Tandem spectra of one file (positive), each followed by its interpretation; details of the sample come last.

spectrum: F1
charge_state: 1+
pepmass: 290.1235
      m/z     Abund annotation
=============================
  84.0446         4 C4H6NO+
  96.0445         6 C5H6NO+
  97.0286         2
  98.0602         6 C5H8NO+
  99.0442         3
 109.0286         3
 126.0551        19 C6H8NO2+
 138.0551       100 C7H8NO2+
 144.0657        18 C6H10NO3+
 168.0656        15 C8H10NO3+
 186.0763        11 C8H12NO4+
//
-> Ion formula C12H20NO7+; adduct and structure open. Likely class: Organooxygen compounds. RT = 157 s

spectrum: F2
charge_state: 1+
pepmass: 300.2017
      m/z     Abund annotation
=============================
  86.0966         4
  89.0599       100 C4H9O2+
 116.0707         3
 133.0861        61
 177.1123        18
 183.1495         3
 187.1079         9
 195.1229         4
 229.1549         3
 239.1494         3
 283.1755        51 C12H27O7+
//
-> Hexaethylene glycol, OCCOCCOCCOCCOCCOCCO; C12H26O7, [M+NH4]+. No standard was run. Likely class: Organooxygen compounds. RT = 157 s.
Structure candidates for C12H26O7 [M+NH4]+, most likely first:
Hexaethylene glycol, OCCOCCOCCOCCOCCOCCO: 94%
other: 6%

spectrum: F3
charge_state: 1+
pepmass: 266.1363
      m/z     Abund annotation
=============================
  83.0492         1
  85.0286         1
  86.0967         2 C5H12N+
  91.0544         3   C7H7+
 111.0440         2
 120.0810         9 C8H10N+
 121.0843        11
 129.0545         1
 139.0369         6 C5H8NaO3+
 166.0474         3 C6H9NNaO3+
 167.0322         1
 171.0657         3 C8H11O4+
 185.0807         1
 190.1202         4 C10H17NNaO+
 221.0924         2
 231.0856         1
 234.1119         3
 248.1263        50 C12H19NNaO3+
 266.1369       100 C12H21NNaO4+ precursor
//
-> Ion C12H21NNaO4+, likely [M+Na]+ of C12H21NO4; structure open. RT = 156 s.
Structure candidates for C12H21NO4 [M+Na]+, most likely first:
2-(cyclohexylamino)-5-methoxy-5-oxopentanoic acid, COC(=O)CCC(NC1CCCCC1)C(=O)O: 18%
O=C(O)CCCC(NC1CCCCC1)C(=O)O (in silico): 8%
other: 74%

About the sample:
Source: Pseudo-nitzschia cuspidata
Instrument: Q Exactive
Sample: treatment: jasmonic acid; method: Q Exactive
Data set: 220420 PcuspJA EnvMetabOrbi
Tags: Ocean
Repository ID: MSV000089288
